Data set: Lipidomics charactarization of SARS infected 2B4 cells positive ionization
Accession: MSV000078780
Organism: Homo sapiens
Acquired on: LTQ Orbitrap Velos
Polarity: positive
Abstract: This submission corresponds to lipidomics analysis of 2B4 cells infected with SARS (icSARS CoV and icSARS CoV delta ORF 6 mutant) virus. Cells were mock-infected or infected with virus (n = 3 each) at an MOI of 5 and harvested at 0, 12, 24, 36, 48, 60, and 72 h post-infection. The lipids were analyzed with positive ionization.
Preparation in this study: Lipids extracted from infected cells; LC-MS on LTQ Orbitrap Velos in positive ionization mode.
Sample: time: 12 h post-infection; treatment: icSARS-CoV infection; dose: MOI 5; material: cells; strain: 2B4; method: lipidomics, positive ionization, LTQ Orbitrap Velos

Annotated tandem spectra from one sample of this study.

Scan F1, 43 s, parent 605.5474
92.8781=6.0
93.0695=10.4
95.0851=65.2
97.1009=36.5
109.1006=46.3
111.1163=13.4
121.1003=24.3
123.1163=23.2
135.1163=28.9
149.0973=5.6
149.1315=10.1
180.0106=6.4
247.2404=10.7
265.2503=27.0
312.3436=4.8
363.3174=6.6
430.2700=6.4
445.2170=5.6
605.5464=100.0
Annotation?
Likely formula C39H74O5 ([M+H-H2O]+, ion C39H73O4+). Class: Glycerolipids. Confidence 0.98.

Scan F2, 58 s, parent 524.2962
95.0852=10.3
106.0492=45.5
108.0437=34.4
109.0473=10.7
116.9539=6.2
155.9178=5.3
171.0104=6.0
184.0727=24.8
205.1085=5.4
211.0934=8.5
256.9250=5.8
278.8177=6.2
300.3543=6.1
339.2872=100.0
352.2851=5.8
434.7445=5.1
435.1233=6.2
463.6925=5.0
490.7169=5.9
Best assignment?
Lipid LPS 18:1 (C24H46NO9P, [M+H]+); chains and positions are not fixed. Confidence 0.93.

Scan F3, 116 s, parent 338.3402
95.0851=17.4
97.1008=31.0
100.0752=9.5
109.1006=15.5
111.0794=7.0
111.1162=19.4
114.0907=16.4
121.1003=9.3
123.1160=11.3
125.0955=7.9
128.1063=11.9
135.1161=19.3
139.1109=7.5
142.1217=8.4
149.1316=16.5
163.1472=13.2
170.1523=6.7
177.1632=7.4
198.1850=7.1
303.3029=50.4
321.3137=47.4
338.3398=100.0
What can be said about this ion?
Likely formula C22H43NO ([M+H]+, ion C22H44NO+). Confidence 0.97.

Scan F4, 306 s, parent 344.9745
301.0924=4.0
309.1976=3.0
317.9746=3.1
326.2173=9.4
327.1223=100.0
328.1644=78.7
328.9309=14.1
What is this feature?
Unassigned.

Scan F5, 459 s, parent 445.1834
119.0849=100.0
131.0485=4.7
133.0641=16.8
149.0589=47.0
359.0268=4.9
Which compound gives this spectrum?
Likely formula C24H28O8 ([M+H]+, ion C24H29O8+). Confidence 0.91.

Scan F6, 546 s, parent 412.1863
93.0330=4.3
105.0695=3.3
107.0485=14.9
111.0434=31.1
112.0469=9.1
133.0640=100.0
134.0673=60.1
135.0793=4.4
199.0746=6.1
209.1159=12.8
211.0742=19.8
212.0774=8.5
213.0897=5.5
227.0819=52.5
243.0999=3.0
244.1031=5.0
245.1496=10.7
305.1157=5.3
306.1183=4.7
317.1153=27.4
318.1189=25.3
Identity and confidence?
The ion is C21H31ClNO5+. Class: Benzene and substituted derivatives. Confidence 0.99.

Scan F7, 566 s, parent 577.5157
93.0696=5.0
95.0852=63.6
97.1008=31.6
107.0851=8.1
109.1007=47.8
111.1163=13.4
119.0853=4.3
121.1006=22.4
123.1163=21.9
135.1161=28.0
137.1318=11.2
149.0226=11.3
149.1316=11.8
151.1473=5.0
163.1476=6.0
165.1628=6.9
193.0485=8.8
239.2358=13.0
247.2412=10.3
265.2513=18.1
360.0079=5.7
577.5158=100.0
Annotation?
The ion is C37H69O4+. Class: Glycerolipids. Confidence 1.00.

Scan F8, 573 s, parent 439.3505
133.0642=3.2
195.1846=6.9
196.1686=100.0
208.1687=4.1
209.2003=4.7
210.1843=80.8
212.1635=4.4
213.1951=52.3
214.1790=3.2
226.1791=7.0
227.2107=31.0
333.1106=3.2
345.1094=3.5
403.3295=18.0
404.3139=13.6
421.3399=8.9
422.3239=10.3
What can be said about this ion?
The ion is C25H47N2O4+. Confidence 0.94.
